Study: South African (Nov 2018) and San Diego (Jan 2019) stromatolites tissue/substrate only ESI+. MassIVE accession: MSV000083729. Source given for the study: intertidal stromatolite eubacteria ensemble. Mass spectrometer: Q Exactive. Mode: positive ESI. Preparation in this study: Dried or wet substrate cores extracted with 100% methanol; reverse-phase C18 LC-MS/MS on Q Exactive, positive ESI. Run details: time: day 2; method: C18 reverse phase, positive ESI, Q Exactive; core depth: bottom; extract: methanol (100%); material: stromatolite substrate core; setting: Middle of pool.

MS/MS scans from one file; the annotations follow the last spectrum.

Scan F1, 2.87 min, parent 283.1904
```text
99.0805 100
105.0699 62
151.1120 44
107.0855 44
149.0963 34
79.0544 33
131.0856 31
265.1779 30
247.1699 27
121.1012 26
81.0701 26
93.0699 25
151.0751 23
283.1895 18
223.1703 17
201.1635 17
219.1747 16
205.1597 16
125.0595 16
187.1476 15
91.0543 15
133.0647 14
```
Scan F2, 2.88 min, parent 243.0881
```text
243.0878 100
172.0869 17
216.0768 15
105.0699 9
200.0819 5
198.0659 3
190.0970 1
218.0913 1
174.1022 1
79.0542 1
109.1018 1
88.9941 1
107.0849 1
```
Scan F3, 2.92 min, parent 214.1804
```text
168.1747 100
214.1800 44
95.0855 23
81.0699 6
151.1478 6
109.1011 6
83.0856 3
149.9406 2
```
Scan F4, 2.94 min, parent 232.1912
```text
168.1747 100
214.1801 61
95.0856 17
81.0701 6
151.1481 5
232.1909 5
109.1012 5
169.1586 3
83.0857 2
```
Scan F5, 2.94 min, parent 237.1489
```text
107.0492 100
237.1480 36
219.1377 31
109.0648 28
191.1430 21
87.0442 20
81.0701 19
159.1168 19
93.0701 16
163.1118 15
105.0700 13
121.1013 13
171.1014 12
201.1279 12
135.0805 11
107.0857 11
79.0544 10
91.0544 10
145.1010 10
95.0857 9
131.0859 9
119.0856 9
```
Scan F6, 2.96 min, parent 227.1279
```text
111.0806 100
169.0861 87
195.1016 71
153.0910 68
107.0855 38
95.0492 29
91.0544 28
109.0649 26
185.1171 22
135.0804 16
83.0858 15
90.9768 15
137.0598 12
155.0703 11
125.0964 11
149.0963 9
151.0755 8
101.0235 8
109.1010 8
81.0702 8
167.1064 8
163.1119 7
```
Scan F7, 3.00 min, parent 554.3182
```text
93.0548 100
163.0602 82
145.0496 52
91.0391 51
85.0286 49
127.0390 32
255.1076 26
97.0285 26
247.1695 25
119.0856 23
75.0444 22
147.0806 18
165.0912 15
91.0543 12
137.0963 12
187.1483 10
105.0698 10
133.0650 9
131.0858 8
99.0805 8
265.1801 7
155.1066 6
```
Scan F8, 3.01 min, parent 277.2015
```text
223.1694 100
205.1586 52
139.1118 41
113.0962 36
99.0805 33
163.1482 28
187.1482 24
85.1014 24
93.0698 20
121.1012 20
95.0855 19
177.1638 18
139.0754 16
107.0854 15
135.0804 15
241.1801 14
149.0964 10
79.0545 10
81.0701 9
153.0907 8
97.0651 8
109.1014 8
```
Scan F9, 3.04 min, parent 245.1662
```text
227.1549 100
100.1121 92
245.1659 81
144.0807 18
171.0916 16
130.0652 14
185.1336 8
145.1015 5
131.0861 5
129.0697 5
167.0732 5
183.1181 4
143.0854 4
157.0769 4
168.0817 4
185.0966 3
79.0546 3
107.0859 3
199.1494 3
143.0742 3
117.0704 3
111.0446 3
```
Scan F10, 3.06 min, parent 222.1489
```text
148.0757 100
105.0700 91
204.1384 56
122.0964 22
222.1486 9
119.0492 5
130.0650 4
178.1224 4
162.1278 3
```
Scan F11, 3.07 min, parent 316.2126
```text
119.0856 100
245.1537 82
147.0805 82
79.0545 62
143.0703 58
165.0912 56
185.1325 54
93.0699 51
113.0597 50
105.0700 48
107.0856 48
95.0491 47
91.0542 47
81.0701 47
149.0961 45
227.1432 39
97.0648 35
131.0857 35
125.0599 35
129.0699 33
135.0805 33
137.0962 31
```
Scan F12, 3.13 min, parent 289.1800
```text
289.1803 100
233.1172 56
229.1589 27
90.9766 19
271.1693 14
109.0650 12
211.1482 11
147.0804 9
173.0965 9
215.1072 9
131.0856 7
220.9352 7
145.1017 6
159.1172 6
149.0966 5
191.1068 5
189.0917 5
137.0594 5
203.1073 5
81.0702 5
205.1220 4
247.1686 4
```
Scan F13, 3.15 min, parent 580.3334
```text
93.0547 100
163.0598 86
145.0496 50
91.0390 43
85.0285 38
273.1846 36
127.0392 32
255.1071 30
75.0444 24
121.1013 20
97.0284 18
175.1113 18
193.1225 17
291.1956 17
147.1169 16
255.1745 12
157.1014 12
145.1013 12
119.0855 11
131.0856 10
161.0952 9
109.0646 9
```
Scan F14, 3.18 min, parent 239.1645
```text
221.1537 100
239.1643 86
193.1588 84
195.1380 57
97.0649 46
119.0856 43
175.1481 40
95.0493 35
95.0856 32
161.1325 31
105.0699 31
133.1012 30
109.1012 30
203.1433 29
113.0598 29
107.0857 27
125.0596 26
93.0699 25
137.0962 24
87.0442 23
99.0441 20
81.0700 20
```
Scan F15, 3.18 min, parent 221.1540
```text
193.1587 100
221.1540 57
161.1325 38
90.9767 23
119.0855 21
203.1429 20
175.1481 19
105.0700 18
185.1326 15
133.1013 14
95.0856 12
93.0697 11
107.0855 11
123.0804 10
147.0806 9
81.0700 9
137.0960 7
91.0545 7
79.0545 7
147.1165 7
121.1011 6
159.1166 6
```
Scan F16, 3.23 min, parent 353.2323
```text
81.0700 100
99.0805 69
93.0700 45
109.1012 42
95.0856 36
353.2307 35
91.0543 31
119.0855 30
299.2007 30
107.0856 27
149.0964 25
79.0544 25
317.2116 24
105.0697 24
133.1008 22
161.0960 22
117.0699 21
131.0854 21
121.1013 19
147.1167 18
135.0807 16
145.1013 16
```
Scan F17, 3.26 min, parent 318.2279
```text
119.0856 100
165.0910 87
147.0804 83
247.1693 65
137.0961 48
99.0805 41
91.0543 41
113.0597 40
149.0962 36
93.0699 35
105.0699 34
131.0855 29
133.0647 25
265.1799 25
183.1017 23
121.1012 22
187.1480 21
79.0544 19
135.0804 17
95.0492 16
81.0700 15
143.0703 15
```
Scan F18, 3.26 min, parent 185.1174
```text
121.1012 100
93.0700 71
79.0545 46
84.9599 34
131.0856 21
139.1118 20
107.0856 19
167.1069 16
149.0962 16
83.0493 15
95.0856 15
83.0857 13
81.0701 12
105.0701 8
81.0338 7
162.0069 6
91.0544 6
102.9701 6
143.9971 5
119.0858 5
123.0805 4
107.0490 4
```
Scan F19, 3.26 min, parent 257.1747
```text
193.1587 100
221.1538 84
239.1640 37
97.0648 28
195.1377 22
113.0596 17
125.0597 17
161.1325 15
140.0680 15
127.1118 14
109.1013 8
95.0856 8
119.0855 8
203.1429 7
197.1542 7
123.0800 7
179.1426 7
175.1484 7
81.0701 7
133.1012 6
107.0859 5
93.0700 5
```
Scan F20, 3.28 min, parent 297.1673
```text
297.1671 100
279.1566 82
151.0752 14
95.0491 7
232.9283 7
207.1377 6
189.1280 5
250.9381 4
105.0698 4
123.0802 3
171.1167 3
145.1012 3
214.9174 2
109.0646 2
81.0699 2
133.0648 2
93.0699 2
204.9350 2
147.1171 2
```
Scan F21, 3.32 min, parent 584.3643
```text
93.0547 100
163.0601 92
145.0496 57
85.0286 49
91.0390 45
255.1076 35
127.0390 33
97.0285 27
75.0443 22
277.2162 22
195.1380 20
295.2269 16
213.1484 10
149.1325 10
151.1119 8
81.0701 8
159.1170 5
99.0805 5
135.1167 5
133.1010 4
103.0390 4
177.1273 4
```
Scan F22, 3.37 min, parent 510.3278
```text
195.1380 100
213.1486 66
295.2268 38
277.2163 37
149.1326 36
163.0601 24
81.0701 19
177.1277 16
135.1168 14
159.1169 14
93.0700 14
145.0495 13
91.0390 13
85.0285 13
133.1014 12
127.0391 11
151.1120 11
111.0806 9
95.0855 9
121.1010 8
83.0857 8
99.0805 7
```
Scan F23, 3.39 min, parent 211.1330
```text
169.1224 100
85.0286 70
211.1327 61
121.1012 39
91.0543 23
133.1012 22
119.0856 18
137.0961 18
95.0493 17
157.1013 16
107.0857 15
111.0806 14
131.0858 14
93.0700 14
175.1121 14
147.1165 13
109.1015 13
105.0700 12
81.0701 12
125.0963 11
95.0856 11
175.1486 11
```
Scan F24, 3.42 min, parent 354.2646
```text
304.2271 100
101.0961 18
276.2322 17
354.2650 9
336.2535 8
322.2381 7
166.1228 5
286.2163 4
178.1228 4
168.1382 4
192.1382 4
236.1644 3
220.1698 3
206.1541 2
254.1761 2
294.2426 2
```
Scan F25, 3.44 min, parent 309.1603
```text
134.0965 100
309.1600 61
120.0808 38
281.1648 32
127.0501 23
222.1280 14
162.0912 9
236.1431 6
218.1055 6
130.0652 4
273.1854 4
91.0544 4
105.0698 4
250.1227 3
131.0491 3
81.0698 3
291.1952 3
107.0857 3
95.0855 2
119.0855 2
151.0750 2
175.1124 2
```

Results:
F1 (283.1904): Ion formula C16H27O4+; adduct and structure open.
Peak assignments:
- 283.1895 C16H27O4+ precursor
- 247.1699 C16H23O2+ loss of 2 H2O
- 223.1703 C14H23O2+ loss of C2H4O2
- 219.1747 C15H23O+ loss of CH2O2 + H2O
- 205.1597 C14H21O+ loss of C2H6O3
- 201.1635 C15H21+ loss of CH6O4
- 187.1476 C14H19+ loss of C2H8O4
- 151.1120 C10H15O+
- 151.0751 C9H11O2+
- 149.0963 C10H13O+
- 133.0647 C9H9O+
- 131.0856 C10H11+
- 125.0595 C7H9O2+
- 121.1012 C9H13+
- 107.0855 C8H11+
- 105.0699 C8H9+
- 99.0805 C6H11O+
- 93.0699 C7H9+
- 91.0543 C7H7+
- 81.0701 C6H9+
- 79.0544 C6H7+
F2 (243.0881): Level 2: lumichrome | C12H10N4O2 | [M+H]+ | Cc1cc2nc3[nH]c(=O)[nH]c(=O)c3nc2cc1C. Compound class: Organoheterocyclic compounds > Pteridines and derivatives.
Peak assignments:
- 243.0878 C12H11N4O2+ precursor
- 216.0768 C11H10N3O2+ loss of HCN
- 200.0819 C11H10N3O+ loss of HNCO
- 198.0659 C11H8N3O+ loss of CH3NO
- 172.0869 C10H10N3+ loss of C2HNO2
F3 (214.1804): Ion formula C12H24NO2+; adduct and structure open. Likely class: Carboxylic acids and derivatives. Possibly an in-source product of F4.
Peak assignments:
- 214.1800 C12H24NO2+ precursor
- 168.1747 C11H22N+ loss of CH2O2
- 151.1478 C11H19+ loss of CH5NO2
- 109.1011 C8H13+
- 95.0855 C7H11+
- 81.0699 C6H9+
F4 (232.1912): Ion C12H26NO3+, likely [M+H]+ of C12H25NO3; structure open. Likely class: Carboxylic acids and derivatives.
Peak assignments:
- 232.1909 C12H26NO3+ precursor
- 214.1801 C12H24NO2+ loss of H2O
- 168.1747 C11H22N+ loss of CH2O2 + H2O
- 151.1481 C11H19+ loss of CH7NO3
- 109.1012 C8H13+
- 95.0856 C7H11+
- 81.0701 C6H9+
Structure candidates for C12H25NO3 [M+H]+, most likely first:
- 2-amino-3-hydroxydodecanoic acid, CCCCCCCCCC(O)C(N)C(=O)O 30%
- 2-amino-12-hydroxydodecanoic acid, NC(CCCCCCCCCCO)C(=O)O 9%
- 2-amino-5-hydroxydodecanoic acid, CCCCCCCC(O)CCC(N)C(=O)O 6%
- CC(O)CCCCCCCCC(N)C(=O)O (in silico) 4%
- none of these 51%
F5 (237.1489): Ion C14H21O3+, likely [M+H]+ of C14H20O3; structure open.
Peak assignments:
- 237.1480 C14H21O3+ precursor
- 219.1377 C14H19O2+ loss of H2O
- 201.1279 C14H17O+ loss of 2 H2O
- 191.1430 C13H19O+ loss of CH2O2
- 171.1014 C9H15O3+ loss of C5H6
- 163.1118 C11H15O+ loss of C3H6O2
- 159.1168 C12H15+ loss of C2H6O3
- 145.1010 C11H13+ loss of C3H8O3
- 135.0805 C9H11O+
- 131.0859 C10H11+
- 121.1013 C9H13+
- 119.0856 C9H11+
- 109.0648 C7H9O+
- 107.0857 C8H11+
- 107.0492 C7H7O+
- 105.0700 C8H9+
- 95.0857 C7H11+
- 93.0701 C7H9+
- 91.0544 C7H7+
- 87.0442 C4H7O2+
- 81.0701 C6H9+
- 79.0544 C6H7+
F6 (227.1279): Ion C12H19O4+, likely [M+H]+ of C12H18O4; structure open. Likely class: Keto acids and derivatives.
Peak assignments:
- 195.1016 C11H15O3+ loss of CH4O
- 185.1171 C10H17O3+ loss of C2H2O
- 169.0861 C9H13O3+ loss of C3H6O
- 167.1064 C10H15O2+ loss of C2H4O2
- 163.1119 C11H15O+ loss of CH2O2 + H2O
- 155.0703 C8H11O3+ loss of C4H8O
- 153.0910 C9H13O2+ loss of C3H6O2
- 151.0755 C9H11O2+ loss of C3H8O2
- 149.0963 C10H13O+ loss of C2H6O3
- 137.0598 C8H9O2+ loss of C4H10O2
- 135.0804 C9H11O+ loss of C3H8O3
- 125.0964 C8H13O+
- 111.0806 C7H11O+
- 109.1010 C8H13+
- 109.0649 C7H9O+
- 107.0855 C8H11+
- 101.0235 C4H5O3+
- 95.0492 C6H7O+
- 91.0544 C7H7+
- 83.0858 C6H11+
- 81.0702 C6H9+
F7 (554.3182): Ion C25H48NO12+, likely [M+NH4]+ of C25H44O12; structure open.
Peak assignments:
- 265.1801 C16H25O3+
- 255.1076 C9H19O8+
- 247.1695 C16H23O2+
- 187.1483 C14H19+
- 165.0912 C10H13O2+
- 163.0602 C6H11O5+
- 155.1066 C9H15O2+
- 147.0806 C10H11O+
- 145.0496 C6H9O4+
- 137.0963 C9H13O+
- 133.0650 C9H9O+
- 131.0858 C10H11+
- 127.0390 C6H7O3+
- 119.0856 C9H11+
- 105.0698 C8H9+
- 99.0805 C6H11O+
- 97.0285 C5H5O2+
- 93.0548 C3H9O3+
- 91.0543 C7H7+
- 91.0391 C3H7O3+
- 85.0286 C4H5O2+
- 75.0444 C3H7O2+
F8 (277.2015): Ion C14H29O5+, likely [M+H]+ of C14H28O5; structure open.
Peak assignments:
- 241.1801 C14H25O3+ loss of 2 H2O
- 223.1694 C14H23O2+ loss of 3 H2O
- 205.1586 C14H21O+ loss of H8O4
- 187.1482 C14H19+ loss of H10O5
- 177.1638 C13H21+
- 163.1482 C12H19+
- 149.0964 C10H13O+
- 139.1118 C9H15O+
- 139.0754 C8H11O2+
- 135.0804 C9H11O+
- 121.1012 C9H13+
- 113.0962 C7H13O+
- 109.1014 C8H13+
- 107.0854 C8H11+
- 99.0805 C6H11O+
- 97.0651 C6H9O+
- 95.0855 C7H11+
- 93.0698 C7H9+
- 85.1014 C6H13+
- 81.0701 C6H9+
- 79.0545 C6H7+
F9 (245.1662): Ion C15H21N2O+, likely [M+H]+ of C15H20N2O; structure open.
Peak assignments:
- 245.1659 C15H21N2O+ precursor
- 227.1549 C15H19N2+ loss of H2O
- 185.1336 C14H17+ loss of CH4N2O
- 171.0916 C11H11N2+ loss of C4H10O
- 145.1015 C11H13+
- 144.0807 C10H10N+
- 143.0854 C11H11+
- 131.0861 C10H11+
- 130.0652 C9H8N+
- 129.0697 C10H9+
- 100.1121 C6H14N+
Structure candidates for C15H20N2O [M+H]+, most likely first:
- 1-(1H-indol-3-yl)-2-(3-methylbutylamino)ethanone, CC(C)CCNCC(=O)c1c[nH]c2ccccc12 50%
- 1-(1H-indol-3-yl)-2-(pentylamino)ethanone, CCCCCNCC(=O)c1c[nH]c2ccccc12 19%
- none of these 31%
F10 (222.1489): Ion formula C13H20NO2+; adduct and structure open. Likely class: Fatty Acyls.
Peak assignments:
- 222.1486 C13H20NO2+ precursor
- 204.1384 C13H18NO+ loss of H2O
- 148.0757 C9H10NO+ loss of C4H10O
- 122.0964 C8H12N+
- 119.0492 C8H7O+
- 105.0700 C8H9+
F11 (316.2126): Ion C16H30NO5+, likely [M+NH4]+ of C16H26O5; structure open.
Peak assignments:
- 245.1537 C16H21O2+ loss of H9NO3
- 227.1432 C16H19O+ loss of H11NO4
- 185.1325 C14H17+
- 165.0912 C10H13O2+
- 149.0961 C10H13O+
- 147.0805 C10H11O+
- 143.0703 C7H11O3+
- 137.0962 C9H13O+
- 135.0805 C9H11O+
- 131.0857 C10H11+
- 129.0699 C10H9+
- 125.0599 C7H9O2+
- 119.0856 C9H11+
- 113.0597 C6H9O2+
- 107.0856 C8H11+
- 105.0700 C8H9+
- 97.0648 C6H9O+
- 95.0491 C6H7O+
- 93.0699 C7H9+
- 91.0542 C7H7+
- 81.0701 C6H9+
- 79.0545 C6H7+
F12 (289.1800): Ion formula C18H25O3+; adduct and structure open.
Peak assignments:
- 289.1803 C18H25O3+ precursor
- 271.1693 C18H23O2+ loss of H2O
- 247.1686 C16H23O2+ loss of C2H2O
- 233.1172 C14H17O3+ loss of C4H8
- 229.1589 C16H21O+ loss of C2H4O2
- 215.1072 C14H15O2+ loss of C4H10O
- 211.1482 C16H19+ loss of C2H6O3
- 205.1220 C13H17O2+ loss of C5H8O
- 203.1073 C13H15O2+ loss of C5H10O
- 191.1068 C12H15O2+ loss of C6H10O
- 189.0917 C12H13O2+
- 173.0965 C12H13O+
- 159.1172 C12H15+
- 149.0966 C10H13O+
- 147.0804 C10H11O+
- 145.1017 C11H13+
- 137.0594 C8H9O2+
- 131.0856 C10H11+
- 109.0650 C7H9O+
- 81.0702 C6H9+
F13 (580.3334): Ion C27H50NO12+, likely [M+NH4]+ of C27H46O12; structure open.
Peak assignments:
- 291.1956 C18H27O3+
- 273.1846 C18H25O2+
- 255.1745 C18H23O+
- 255.1071 C9H19O8+
- 193.1225 C12H17O2+
- 175.1113 C12H15O+
- 163.0598 C6H11O5+
- 157.1014 C12H13+
- 147.1169 C11H15+
- 145.1013 C11H13+
- 145.0496 C6H9O4+
- 131.0856 C10H11+
- 127.0392 C6H7O3+
- 121.1013 C9H13+
- 119.0855 C9H11+
- 109.0646 C7H9O+
- 97.0284 C5H5O2+
- 93.0547 C3H9O3+
- 91.0390 C3H7O3+
- 85.0285 C4H5O2+
- 75.0444 C3H7O2+
F14 (239.1645): Ion formula C14H23O3+; adduct and structure open.
Peak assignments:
- 239.1643 C14H23O3+ precursor
- 221.1537 C14H21O2+ loss of H2O
- 203.1433 C14H19O+ loss of 2 H2O
- 195.1380 C12H19O2+ loss of C2H4O
- 193.1588 C13H21O+ loss of CH2O2
- 175.1481 C13H19+ loss of CH2O2 + H2O
- 161.1325 C12H17+ loss of C2H6O3
- 137.0962 C9H13O+
- 133.1012 C10H13+
- 125.0596 C7H9O2+
- 119.0856 C9H11+
- 113.0598 C6H9O2+
- 109.1012 C8H13+
- 107.0857 C8H11+
- 105.0699 C8H9+
- 99.0441 C5H7O2+
- 97.0649 C6H9O+
- 95.0856 C7H11+
- 95.0493 C6H7O+
- 93.0699 C7H9+
- 87.0442 C4H7O2+
- 81.0700 C6H9+
F15 (221.1540): Ion formula C14H21O2+; adduct and structure open.
Peak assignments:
- 221.1540 C14H21O2+ precursor
- 203.1429 C14H19O+ loss of H2O
- 193.1587 C13H21O+ loss of CO
- 185.1326 C14H17+ loss of 2 H2O
- 175.1481 C13H19+ loss of CH2O2
- 161.1325 C12H17+ loss of C2H4O2
- 159.1166 C12H15+ loss of C2H6O2
- 147.1165 C11H15+ loss of C3H6O2
- 147.0806 C10H11O+ loss of C4H10O
- 137.0960 C9H13O+ loss of C5H8O
- 133.1013 C10H13+ loss of C4H8O2
- 123.0804 C8H11O+ loss of C6H10O
- 121.1011 C9H13+
- 119.0855 C9H11+
- 107.0855 C8H11+
- 105.0700 C8H9+
- 95.0856 C7H11+
- 93.0697 C7H9+
- 91.0545 C7H7+
- 81.0700 C6H9+
- 79.0545 C6H7+
F16 (353.2323): Ion formula C20H33O5+; adduct and structure open.
Peak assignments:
- 353.2307 C20H33O5+ precursor
- 317.2116 C20H29O3+ loss of 2 H2O
- 299.2007 C20H27O2+ loss of 3 H2O
- 161.0960 C11H13O+
- 149.0964 C10H13O+
- 147.1167 C11H15+
- 145.1013 C11H13+
- 135.0807 C9H11O+
- 133.1008 C10H13+
- 131.0854 C10H11+
- 121.1013 C9H13+
- 119.0855 C9H11+
- 117.0699 C9H9+
- 109.1012 C8H13+
- 107.0856 C8H11+
- 105.0697 C8H9+
- 99.0805 C6H11O+
- 95.0856 C7H11+
- 93.0700 C7H9+
- 91.0543 C7H7+
- 81.0700 C6H9+
- 79.0544 C6H7+
F17 (318.2279): Ion C16H32NO5+, likely [M+NH4]+ of C16H28O5; structure open.
Peak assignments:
- 265.1799 C16H25O3+ loss of 2 H2O + NH3
- 247.1693 C16H23O2+ loss of H9NO3
- 187.1480 C14H19+
- 165.0910 C10H13O2+
- 149.0962 C10H13O+
- 147.0804 C10H11O+
- 143.0703 C7H11O3+
- 137.0961 C9H13O+
- 135.0804 C9H11O+
- 133.0647 C9H9O+
- 131.0855 C10H11+
- 121.1012 C9H13+
- 119.0856 C9H11+
- 113.0597 C6H9O2+
- 105.0699 C8H9+
- 99.0805 C6H11O+
- 95.0492 C6H7O+
- 93.0699 C7H9+
- 91.0543 C7H7+
- 81.0700 C6H9+
- 79.0544 C6H7+
F18 (185.1174): Ion C10H17O3+, likely [M+H]+ of C10H16O3; structure open.
Peak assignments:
- 167.1069 C10H15O2+ loss of H2O
- 149.0962 C10H13O+ loss of 2 H2O
- 139.1118 C9H15O+ loss of CH2O2
- 131.0856 C10H11+ loss of 3 H2O
- 123.0805 C8H11O+ loss of C2H6O2
- 121.1012 C9H13+ loss of CH2O2 + H2O
- 119.0858 C9H11+ loss of CH6O3
- 107.0856 C8H11+ loss of C2H6O3
- 105.0701 C8H9+ loss of C2H8O3
- 95.0856 C7H11+ loss of C3H6O3
- 93.0700 C7H9+ loss of C3H8O3
- 91.0544 C7H7+ loss of C3H10O3
- 83.0857 C6H11+
- 83.0493 C5H7O+
- 81.0701 C6H9+
- 81.0338 C5H5O+
- 79.0545 C6H7+
F19 (257.1747): Ion formula C14H25O4+; adduct and structure open.
Peak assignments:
- 239.1640 C14H23O3+ loss of H2O
- 221.1538 C14H21O2+ loss of 2 H2O
- 203.1429 C14H19O+ loss of 3 H2O
- 197.1542 C12H21O2+ loss of C2H4O2
- 195.1377 C12H19O2+ loss of C2H6O2
- 193.1587 C13H21O+ loss of CH2O2 + H2O
- 179.1426 C12H19O+ loss of C2H6O3
- 175.1484 C13H19+ loss of CH6O4
- 161.1325 C12H17+ loss of C2H8O4
- 133.1012 C10H13+
- 127.1118 C8H15O+
- 125.0597 C7H9O2+
- 123.0800 C8H11O+
- 119.0855 C9H11+
- 113.0596 C6H9O2+
- 109.1013 C8H13+
- 107.0859 C8H11+
- 97.0648 C6H9O+
- 95.0856 C7H11+
- 93.0700 C7H9+
- 81.0701 C6H9+
F20 (297.1673): Ion C14H26NaO5+, likely [M+Na]+ of C14H26O5; structure open.
Peak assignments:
- 297.1671 C14H26NaO5+ precursor
- 279.1566 C14H24NaO4+ loss of H2O
- 207.1377 C13H19O2+ loss of CH7NaO3
- 189.1280 C13H17O+
- 151.0752 C9H11O2+
- 105.0698 C8H9+
- 95.0491 C6H7O+
Structure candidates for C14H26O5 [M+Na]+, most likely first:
- 7-hydroxytetradecanedioic acid, O=C(O)CCCCCCC(O)CCCCCC(=O)O 25%
- 5-hydroxytetradecanedioic acid, O=C(O)CCCCCCCCC(O)CCCC(=O)O 11%
- none of these 64%
F21 (584.3643): Ion C27H54NO12+, likely [M+NH4]+ of C27H50O12; structure open.
Peak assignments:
- 295.2269 C18H31O3+
- 277.2162 C18H29O2+
- 255.1076 C9H19O8+
- 213.1484 C12H21O3+
- 195.1380 C12H19O2+
- 177.1273 C12H17O+
- 163.0601 C6H11O5+
- 159.1170 C12H15+
- 151.1119 C10H15O+
- 149.1325 C11H17+
- 145.0496 C6H9O4+
- 135.1167 C10H15+
- 133.1010 C10H13+
- 127.0390 C6H7O3+
- 103.0390 C4H7O3+
- 99.0805 C6H11O+
- 97.0285 C5H5O2+
- 93.0547 C3H9O3+
- 91.0390 C3H7O3+
- 85.0286 C4H5O2+
- 81.0701 C6H9+
- 75.0443 C3H7O2+
F22 (510.3278): Ion C24H48NO10+, likely [M+NH4]+ of C24H44O10; structure open. Likely class: Fatty Acyls.
Peak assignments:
- 277.2163 C18H29O2+
- 213.1486 C12H21O3+
- 195.1380 C12H19O2+
- 177.1277 C12H17O+
- 163.0601 C6H11O5+
- 159.1169 C12H15+
- 151.1120 C10H15O+
- 149.1326 C11H17+
- 145.0495 C6H9O4+
- 135.1168 C10H15+
- 133.1014 C10H13+
- 127.0391 C6H7O3+
- 121.1010 C9H13+
- 111.0806 C7H11O+
- 99.0805 C6H11O+
- 95.0855 C7H11+
- 93.0700 C7H9+
- 91.0390 C3H7O3+
- 85.0285 C4H5O2+
- 83.0857 C6H11+
- 81.0701 C6H9+
F23 (211.1330): Ion C12H19O3+, likely [M+H]+ of C12H18O3; structure open.
Peak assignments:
- 211.1327 C12H19O3+ precursor
- 175.1121 C12H15O+ loss of 2 H2O
- 169.1224 C10H17O2+ loss of C2H2O
- 157.1013 C12H13+ loss of 3 H2O
- 147.1165 C11H15+ loss of CH2O2 + H2O
- 137.0961 C9H13O+ loss of C3H6O2
- 133.1012 C10H13+ loss of C2H6O3
- 131.0858 C10H11+ loss of C2H8O3
- 125.0963 C8H13O+ loss of C4H6O2
- 121.1012 C9H13+ loss of C3H6O3
- 119.0856 C9H11+ loss of C3H8O3
- 111.0806 C7H11O+
- 109.1015 C8H13+
- 107.0857 C8H11+
- 105.0700 C8H9+
- 95.0856 C7H11+
- 95.0493 C6H7O+
- 93.0700 C7H9+
- 91.0543 C7H7+
- 85.0286 C4H5O2+
- 81.0701 C6H9+
F24 (354.2646): Ion C20H36NO4+, likely [M+H]+ of C20H35NO4; structure open.
Peak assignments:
- 354.2650 C20H36NO4+ precursor
- 336.2535 C20H34NO3+ loss of H2O
- 322.2381 C19H32NO3+ loss of CH4O
- 304.2271 C19H30NO2+ loss of CH6O2
- 286.2163 C19H28NO+ loss of CH8O3
- 276.2322 C18H30NO+ loss of C2H6O3
- 178.1228 C11H16NO+
- 166.1228 C10H16NO+
- 101.0961 C6H13O+
F25 (309.1603): Ion C19H21N2O2+, likely [M+H]+ of C19H20N2O2; structure open. Likely class: Carboxylic acids and derivatives.
Peak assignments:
- 309.1600 C19H21N2O2+ precursor
- 281.1648 C18H21N2O+ loss of CO
- 236.1431 C17H18N+ loss of C2H3NO2
- 222.1280 C16H16N+ loss of C3H5NO2
- 162.0912 C10H12NO+
- 134.0965 C9H12N+
- 130.0652 C9H8N+
- 127.0501 C5H7N2O2+
- 120.0808 C8H10N+
- 105.0698 C8H9+
- 91.0544 C7H7+
Structure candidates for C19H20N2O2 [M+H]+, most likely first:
- 3,6-dibenzyl-1-methylpiperazine-2,5-dione, CN1C(=O)C(Cc2ccccc2)NC(=O)C1Cc1ccccc1 (in silico) 16%
- CN1C(=O)C2CC3C=CC=CC3N2C(=O)C1Cc1ccccc1 (in silico) 3%
- none of these 81%
